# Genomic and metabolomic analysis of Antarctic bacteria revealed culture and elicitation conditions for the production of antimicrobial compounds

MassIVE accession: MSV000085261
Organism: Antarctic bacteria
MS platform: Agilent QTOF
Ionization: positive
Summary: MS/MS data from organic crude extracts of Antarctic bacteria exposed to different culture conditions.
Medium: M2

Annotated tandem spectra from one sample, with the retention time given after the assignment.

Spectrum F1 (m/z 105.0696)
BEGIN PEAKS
[50.015, 100]
[51.021, 32] "C4H3+ (loss of C4H6)"
[61.006, 8]
[62.013, 11]
[74.012, 12]
END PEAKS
Composition C8H9+; not identified further. Retention 89 s.

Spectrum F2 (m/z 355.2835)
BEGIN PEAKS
[53.038, 19] "C4H5+"
[55.053, 100] "C4H7+"
[57.033, 50] "C3H5O+"
[57.069, 47] "C4H9+"
[58.039, 7]
[58.072, 21]
[65.039, 11] "C5H5+"
[66.044, 20]
[67.053, 54] "C5H7+"
[69.069, 8] "C5H9+"
[71.084, 10] "C5H11+"
[77.038, 30] "C6H5+"
[79.052, 25] "C6H7+"
[80.056, 9]
[81.033, 5] "C5H5O+"
[81.069, 28] "C6H9+"
[82.071, 13]
[83.082, 4]
[87.045, 16] "C4H7O2+"
[88.077, 11]
[91.054, 27] "C7H7+"
[92.057, 7]
[93.069, 16] "C7H9+"
[94.073, 4]
[95.085, 37] "C7H11+"
[109.096, 6]
[253.083, 10]
[309.132, 5]
END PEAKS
Composition C21H39O4+; not identified further. Retention 150 s.

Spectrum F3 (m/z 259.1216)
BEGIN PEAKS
[51.022, 10] "C4H3+"
[55.018, 9]
[62.990, 11]
[65.039, 57] "C5H5+ (loss of C13H10N2)"
[75.021, 14]
[77.038, 82] "C6H5+ (loss of C12H10N2)"
[78.045, 9]
[79.049, 12]
[89.038, 10] "C7H5+ (loss of C11H10N2)"
[91.055, 78] "C7H7+ (loss of C11H8N2)"
[101.038, 31] "C8H5+ (loss of C10H10N2)"
[104.046, 7]
[115.054, 17] "C9H7+ (loss of C9H8N2)"
[116.052, 10]
[117.054, 17]
[118.059, 12]
[126.046, 22]
[127.055, 100] "C10H7+ (loss of C8H8N2)"
[128.054, 57]
[129.058, 9]
[133.072, 8]
[140.047, 42] "C10H6N+ (loss of C8H9N)"
[152.048, 23] "C11H6N+ (loss of C7H9N)"
[153.056, 14]
[154.065, 70] "C11H8N+ (loss of C7H7N)"
[155.073, 9]
[156.065, 12]
[164.048, 10]
[165.056, 7]
[179.059, 19] "C12H7N2+ (loss of C6H8)"
[181.077, 15] "C12H9N2+ (loss of C6H6)"
[216.080, 8] "C16H10N+ (loss of C2H5N)"
[218.092, 10]
[254.077, 8]
[255.088, 10]
[256.093, 15]
END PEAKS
Likely formula C18H14N2 ([M+H]+, ion C18H15N2+). Retention 93 s.
Candidates for C18H14N2 [M+H]+, with the chance of each: 1-benzyl-9H-pyrido[3,4-b]indole, c1ccc(Cc2nccc3c2[nH]c2ccccc23)cc1 (0.09) | Marinoquinoline C, c1ccc(Cc2nc3ccccc3c3cc[nH]c23)cc1 (0.04) | something else (0.87)

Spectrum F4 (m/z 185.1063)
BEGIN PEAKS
[51.023, 42] "C4H3+ (loss of C8H10N2)"
[52.020, 12]
[52.029, 10]
[53.025, 7]
[53.038, 30] "C4H5+ (loss of C8H8N2)"
[54.040, 28]
[62.013, 27]
[63.023, 41] "C5H3+ (loss of C7H10N2)"
[64.026, 11]
[65.022, 12]
[65.038, 85] "C5H5+ (loss of C7H8N2)"
[66.046, 35]
[67.049, 11]
[72.997, 5]
[77.037, 36] "C6H5+ (loss of C6H8N2)"
[78.041, 9]
[80.048, 100] "C5H6N+ (loss of C7H7N)"
[81.053, 24]
[87.019, 11]
[89.038, 24] "C7H5+ (loss of C5H8N2)"
[92.048, 10] "C6H6N+ (loss of C6H7N)"
[102.042, 10]
[107.058, 21] "C6H7N2+ (loss of C6H6)"
[113.039, 6] "C9H5+ (loss of C3H8N2)"
[115.040, 5]
[115.053, 6] "C9H7+ (loss of C3H6N2)"
[118.052, 9]
[126.045, 10]
[127.035, 6]
[139.052, 50]
[140.049, 27] "C10H6N+ (loss of C2H7N)"
[141.045, 7] "C9H5N2+ (loss of C3H8)"
[141.059, 5]
[166.063, 6]
END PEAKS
Likely formula C12H12N2 ([M+H]+, ion C12H13N2+). Retention 111 s.

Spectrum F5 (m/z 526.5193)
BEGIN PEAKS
[55.054, 10] "C4H7+"
[57.070, 100] "C4H9+"
[67.054, 7] "C5H7+"
[69.068, 8]
[70.065, 56]
[71.063, 5]
[71.085, 18] "C5H11+"
[73.027, 13] "C3H5O2+"
[85.099, 5] "C6H13+"
[88.076, 22]
[95.082, 6]
[97.100, 6] "C7H13+"
[102.089, 11]
[106.085, 5]
END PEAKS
Composition C33H68NO3+; not identified further. Retention 187 s.

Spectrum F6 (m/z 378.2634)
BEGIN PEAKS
[55.016, 6] "C3H3O+"
[55.053, 29] "C4H7+"
[56.049, 26] "C3H6N+"
[57.070, 33] "C4H9+"
[65.042, 9]
[77.039, 49] "C6H5+"
[79.053, 33] "C6H7+"
[81.067, 12]
[92.050, 6] "C6H6N+"
[93.055, 5] "C3H9O3+"
[95.048, 100] "C6H7O+"
[103.053, 27] "C8H7+"
[105.069, 86] "C8H9+"
[106.070, 18]
[107.049, 51] "C7H7O+"
[109.065, 8] "C7H9O+"
[110.015, 5]
[121.064, 6] "C8H9O+"
[123.043, 41] "C7H7O2+"
[124.045, 6]
[133.063, 27] "C9H9O+"
[135.067, 18]
[150.092, 22] "C9H12NO+"
END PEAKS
Likely formula C22H35NO4 ([M+H]+, ion C22H36NO4+). Retention 141 s.
